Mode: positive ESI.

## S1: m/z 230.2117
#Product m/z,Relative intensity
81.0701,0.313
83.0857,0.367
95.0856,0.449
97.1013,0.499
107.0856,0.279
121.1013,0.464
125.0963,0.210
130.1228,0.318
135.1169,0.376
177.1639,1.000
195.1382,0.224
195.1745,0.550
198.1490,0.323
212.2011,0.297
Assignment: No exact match. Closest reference: delta-Tridecalactone, CCCCCCCCC1CCCC(=O)O1 ([M+H]+ 213.1849), shifted by +17.0265 (+H3N). 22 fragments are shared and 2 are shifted. Ion formula C13H28NO2+. Treat the relationship as a lead only. Observed at 7.6 min.
Assigned peaks: 81.0701: C6H9+ (loss of C7H19NO2) | 83.0857: C6H11+ (loss of C7H17NO2) | 95.0856: C7H11+ (loss of C6H17NO2) | 97.1013: C7H13+ (loss of C6H15NO2) | 107.0856: C8H11+ (loss of C5H17NO2) | 121.1013: C9H13+ (loss of C4H15NO2) | 125.0963: C8H13O+ (loss of C5H15NO) | 130.1228: C7H16NO+ (loss of C6H12O) | 135.1169: C10H15+ (loss of C3H13NO2) | 177.1639: C13H21+ (loss of 2 H2O + NH3) | 195.1745: C13H23O+ (loss of H2O + NH3) | 212.2011: C13H26NO+ (loss of H2O)

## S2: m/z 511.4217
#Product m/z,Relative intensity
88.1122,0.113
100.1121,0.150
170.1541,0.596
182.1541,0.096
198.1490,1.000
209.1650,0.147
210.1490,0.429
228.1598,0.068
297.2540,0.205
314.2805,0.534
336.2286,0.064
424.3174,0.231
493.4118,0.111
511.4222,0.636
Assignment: C28H55N4O4+; most likely C28H54N4O4 as [M+H]+. No structure assigned. Observed at 8.1 min.
Chance of each structure for C28H54N4O4 [M+H]+: CCCCCNC(=O)CCCCC(=O)NCCCCCCNC(=O)CCCCC(=O)NCCCCC (in silico) (17%) | not listed (83%)
Assigned peaks: 88.1122: C5H14N+ | 100.1121: C6H14N+ | 170.1541: C10H20NO+ | 182.1541: C11H20NO+ | 198.1490: C11H20NO2+ | 209.1650: C12H21N2O+ | 210.1490: C12H20NO2+ | 228.1598: C12H22NO3+ | 297.2540: C17H33N2O2+ | 314.2805: C17H36N3O2+ (loss of C11H19NO2) | 424.3174: C23H42N3O4+ (loss of C5H13N) | 493.4118: C28H53N4O3+ (loss of H2O) | 511.4222: C28H55N4O4+ (precursor)

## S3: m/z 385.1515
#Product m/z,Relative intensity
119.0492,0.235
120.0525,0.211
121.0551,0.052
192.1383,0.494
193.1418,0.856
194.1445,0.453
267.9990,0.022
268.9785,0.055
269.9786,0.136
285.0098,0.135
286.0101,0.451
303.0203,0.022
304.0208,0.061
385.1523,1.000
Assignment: Unassigned. Observed at 8.1 min.

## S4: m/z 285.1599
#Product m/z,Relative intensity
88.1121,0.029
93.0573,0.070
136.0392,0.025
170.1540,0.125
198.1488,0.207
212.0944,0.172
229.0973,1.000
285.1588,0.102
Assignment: C17H21N2O2+; most likely C17H20N2O2 as [M+H]+. No structure assigned. Likely class: Benzene and substituted derivatives. Observed at 8.3 min.
Assigned peaks: 212.0944: C13H12N2O+• | 229.0973: C13H13N2O2+ (loss of C4H8) | 285.1588: C17H21N2O2+ (precursor)

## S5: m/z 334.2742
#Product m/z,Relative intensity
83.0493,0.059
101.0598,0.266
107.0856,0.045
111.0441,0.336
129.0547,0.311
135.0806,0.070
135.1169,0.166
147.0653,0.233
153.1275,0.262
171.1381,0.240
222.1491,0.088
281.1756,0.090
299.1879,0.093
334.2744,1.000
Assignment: C21H36NO2+; most likely C21H35NO2 as [M+H]+. No structure assigned. Likely class: Benzene and substituted derivatives. Observed at 8.6 min.
Assigned peaks: 83.0493: C5H7O+ | 101.0598: C5H9O2+ | 107.0856: C8H11+ | 111.0441: C6H7O2+ | 135.0806: C9H11O+ (loss of C12H25NO) | 135.1169: C10H15+ (loss of C11H21NO2) | 153.1275: C10H17O+ (loss of C11H19NO) | 171.1381: C10H19O2+ (loss of C11H17N) | 222.1491: C13H20NO2+ (loss of C8H16) | 334.2744: C21H36NO2+ (precursor)

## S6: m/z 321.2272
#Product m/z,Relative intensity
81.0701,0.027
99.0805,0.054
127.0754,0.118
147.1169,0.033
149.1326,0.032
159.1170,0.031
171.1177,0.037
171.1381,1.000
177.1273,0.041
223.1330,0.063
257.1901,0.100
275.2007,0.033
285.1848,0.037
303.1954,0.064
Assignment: C16H33O6+; most likely C16H32O6 as [M+H]+. No structure assigned. Observed at 8.9 min.
Chance of each structure for C16H32O6 [M+H]+: 2-[2-[2-(2-hydroxyethoxy)ethoxy]ethoxy]ethyl octanoate, CCCCCCCC(=O)OCCOCCOCCOCCO (24%) | not listed (76%)
Assigned peaks: 99.0805: C6H11O+ | 127.0754: C7H11O2+ (loss of C9H22O4) | 171.1381: C10H19O2+ (loss of C6H14O4) | 223.1330: C13H19O3+ (loss of C3H14O3)

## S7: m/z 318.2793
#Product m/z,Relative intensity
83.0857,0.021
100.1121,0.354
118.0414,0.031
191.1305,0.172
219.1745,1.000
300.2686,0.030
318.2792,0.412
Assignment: Composition C21H36NO+; not identified further. Observed at 9.1 min.
Assigned peaks: 100.1121: C6H14N+ | 191.1305: C12H17NO+• | 219.1745: C15H23O+ (loss of C6H13N) | 318.2792: C21H36NO+ (precursor)

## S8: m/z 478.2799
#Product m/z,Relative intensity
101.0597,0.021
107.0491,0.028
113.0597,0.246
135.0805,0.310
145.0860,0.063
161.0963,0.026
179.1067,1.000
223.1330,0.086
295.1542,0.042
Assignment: Composition C26H40NO7+; not identified further. Observed at 10.0 min.
Assigned peaks: 113.0597: C6H9O2+ | 135.0805: C9H11O+ | 145.0860: C7H13O3+ | 179.1067: C11H15O2+ | 223.1330: C13H19O3+ | 295.1542: C16H23O5+ (loss of C10H17NO2)

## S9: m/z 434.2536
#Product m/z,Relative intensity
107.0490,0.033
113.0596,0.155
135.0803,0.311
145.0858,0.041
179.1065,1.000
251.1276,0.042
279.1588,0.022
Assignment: C24H36NO6+; most likely C24H32O6 as [M+NH4]+. No structure assigned. Observed at 10.0 min.
Assigned peaks: 113.0596: C6H9O2+ | 135.0803: C9H11O+ | 145.0858: C7H13O3+ | 179.1065: C11H15O2+ | 251.1276: C14H19O4+ (loss of C10H17NO2)

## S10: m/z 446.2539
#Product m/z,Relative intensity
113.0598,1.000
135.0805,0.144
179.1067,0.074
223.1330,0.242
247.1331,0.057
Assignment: Composition C25H36NO6+; not identified further. Likely class: Benzene and substituted derivatives. Observed at 10.2 min.
Assigned peaks: 113.0598: C6H9O2+ | 135.0805: C9H11O+ | 179.1067: C11H15O2+ | 223.1330: C13H19O3+ | 247.1331: C15H19O3+ (loss of C10H17NO3)

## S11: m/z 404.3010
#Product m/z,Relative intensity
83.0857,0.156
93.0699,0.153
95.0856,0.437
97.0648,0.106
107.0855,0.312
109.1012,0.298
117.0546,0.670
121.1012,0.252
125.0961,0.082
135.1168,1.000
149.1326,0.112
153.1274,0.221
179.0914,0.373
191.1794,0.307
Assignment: C21H42NO6+; most likely C21H38O6 as [M+NH4]+. No structure assigned. Observed at 10.4 min.
Assigned peaks: 83.0857: C6H11+ | 93.0699: C7H9+ | 95.0856: C7H11+ | 97.0648: C6H9O+ | 107.0855: C8H11+ | 109.1012: C8H13+ | 117.0546: C5H9O3+ | 121.1012: C9H13+ | 125.0961: C8H13O+ | 135.1168: C10H15+ | 149.1326: C11H17+ | 153.1274: C10H17O+ | 179.0914: C7H15O5+ | 191.1794: C14H23+

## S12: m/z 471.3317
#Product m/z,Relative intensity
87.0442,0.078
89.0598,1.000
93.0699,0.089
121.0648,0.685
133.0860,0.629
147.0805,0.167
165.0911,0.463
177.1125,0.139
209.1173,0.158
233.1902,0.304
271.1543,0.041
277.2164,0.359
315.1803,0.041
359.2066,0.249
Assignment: Composition C26H47O7+; not identified further. Likely class: Benzene and substituted derivatives. Observed at 10.5 min.
Assigned peaks: 87.0442: C4H7O2+ | 93.0699: C7H9+ | 121.0648: C8H9O+ | 147.0805: C10H11O+ | 165.0911: C10H13O2+ | 209.1173: C12H17O3+ | 233.1902: C16H25O+ | 271.1543: C14H23O5+ | 277.2164: C18H29O2+ (loss of C8H18O5) | 315.1803: C16H27O6+ (loss of C10H20O) | 359.2066: C18H31O7+ (loss of C8H16)

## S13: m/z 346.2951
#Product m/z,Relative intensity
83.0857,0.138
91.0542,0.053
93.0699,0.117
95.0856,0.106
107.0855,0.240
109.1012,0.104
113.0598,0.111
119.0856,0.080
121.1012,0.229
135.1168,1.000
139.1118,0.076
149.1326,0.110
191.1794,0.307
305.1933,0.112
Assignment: C19H40NO4+; most likely C19H36O4 as [M+NH4]+. No structure assigned. Observed at 10.6 min.
Assigned peaks: 83.0857: C6H11+ | 91.0542: C7H7+ | 93.0699: C7H9+ | 95.0856: C7H11+ | 107.0855: C8H11+ | 109.1012: C8H13+ | 113.0598: C6H9O2+ | 119.0856: C9H11+ | 121.1012: C9H13+ | 135.1168: C10H15+ | 139.1118: C9H15O+ | 149.1326: C11H17+ (loss of C8H23NO4)

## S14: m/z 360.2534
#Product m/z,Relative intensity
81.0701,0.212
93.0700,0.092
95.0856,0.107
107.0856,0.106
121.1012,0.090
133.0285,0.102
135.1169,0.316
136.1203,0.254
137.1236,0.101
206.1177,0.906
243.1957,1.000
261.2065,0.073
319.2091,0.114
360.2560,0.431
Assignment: Composition C22H34NO3+; not identified further. Observed at 10.7 min.
Assigned peaks: 81.0701: C6H9+ | 93.0700: C7H9+ | 95.0856: C7H11+ | 107.0856: C8H11+ | 121.1012: C9H13+ | 133.0285: C8H5O2+ | 135.1169: C10H15+ | 206.1177: C12H16NO2+ (loss of C10H18O) | 243.1957: C14H27O3+ (loss of C8H7N) | 360.2560: C22H34NO3+ (precursor)

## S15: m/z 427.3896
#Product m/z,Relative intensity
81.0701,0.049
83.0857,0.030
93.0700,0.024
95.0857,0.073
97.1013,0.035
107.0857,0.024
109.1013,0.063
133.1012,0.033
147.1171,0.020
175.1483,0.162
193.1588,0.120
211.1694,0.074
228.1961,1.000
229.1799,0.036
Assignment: Composition C25H51N2O3+; not identified further. Another ion of the same compound would help confirm this. Observed at 11.3 min.
Assigned peaks: 81.0701: C6H9+ | 95.0857: C7H11+ | 109.1013: C8H13+ | 175.1483: C13H19+ | 193.1588: C13H21O+ | 211.1694: C13H23O2+ | 228.1961: C13H26NO2+ (loss of C12H25NO)

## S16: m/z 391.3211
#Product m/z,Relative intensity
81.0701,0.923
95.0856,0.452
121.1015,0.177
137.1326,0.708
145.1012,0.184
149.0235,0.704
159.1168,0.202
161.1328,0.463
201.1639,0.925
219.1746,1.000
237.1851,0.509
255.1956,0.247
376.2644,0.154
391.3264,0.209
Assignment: Composition C25H43O3+; not identified further. Observed at 11.6 min.
Assigned peaks: 81.0701: C6H9+ | 95.0856: C7H11+ | 121.1015: C9H13+ | 137.1326: C10H17+ | 145.1012: C11H13+ | 159.1168: C12H15+ | 161.1328: C12H17+ | 201.1639: C15H21+ (loss of C10H22O3) | 219.1746: C15H23O+ (loss of C10H20O2) | 237.1851: C15H25O2+ (loss of C10H18O) | 255.1956: C15H27O3+ (loss of C10H16)

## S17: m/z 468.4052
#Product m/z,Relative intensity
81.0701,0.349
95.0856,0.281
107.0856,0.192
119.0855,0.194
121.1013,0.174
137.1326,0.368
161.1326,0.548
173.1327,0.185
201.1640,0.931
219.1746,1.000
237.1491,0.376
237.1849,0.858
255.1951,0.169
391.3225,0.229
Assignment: Best ion formula, uncertain: C28H54NO4+. Observed at 11.6 min.
Assigned peaks: 81.0701: C6H9+ | 95.0856: C7H11+ | 107.0856: C8H11+ | 119.0855: C9H11+ | 121.1013: C9H13+ | 137.1326: C10H17+ | 161.1326: C12H17+ | 173.1327: C13H17+ | 201.1640: C15H21+ | 219.1746: C15H23O+ | 237.1491: C14H21O3+ | 237.1849: C15H25O2+ | 255.1951: C15H27O3+

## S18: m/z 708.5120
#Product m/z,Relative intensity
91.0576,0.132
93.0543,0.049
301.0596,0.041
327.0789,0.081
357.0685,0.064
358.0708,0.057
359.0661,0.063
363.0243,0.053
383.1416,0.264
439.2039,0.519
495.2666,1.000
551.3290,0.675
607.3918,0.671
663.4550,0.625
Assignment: Unassigned. Observed at 12.1 min.

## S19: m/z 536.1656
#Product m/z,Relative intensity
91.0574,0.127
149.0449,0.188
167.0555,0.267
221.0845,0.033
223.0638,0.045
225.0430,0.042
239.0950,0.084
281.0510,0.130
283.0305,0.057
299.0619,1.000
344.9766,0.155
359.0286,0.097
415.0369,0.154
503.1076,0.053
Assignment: No annotation. Observed at 12.4 min.

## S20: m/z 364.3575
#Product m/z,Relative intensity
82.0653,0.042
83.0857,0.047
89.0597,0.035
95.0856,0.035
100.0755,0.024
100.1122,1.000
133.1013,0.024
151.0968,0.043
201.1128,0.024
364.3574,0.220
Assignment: C24H46NO+; most likely C24H45NO as [M+H]+. No structure assigned. Observed at 12.5 min.
Assigned peaks: 82.0653: C5H8N+ | 83.0857: C6H11+ | 100.1122: C6H14N+ | 364.3574: C24H46NO+ (precursor)

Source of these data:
Source given for the study: environmental samples
Instrument: Q Exactive
Study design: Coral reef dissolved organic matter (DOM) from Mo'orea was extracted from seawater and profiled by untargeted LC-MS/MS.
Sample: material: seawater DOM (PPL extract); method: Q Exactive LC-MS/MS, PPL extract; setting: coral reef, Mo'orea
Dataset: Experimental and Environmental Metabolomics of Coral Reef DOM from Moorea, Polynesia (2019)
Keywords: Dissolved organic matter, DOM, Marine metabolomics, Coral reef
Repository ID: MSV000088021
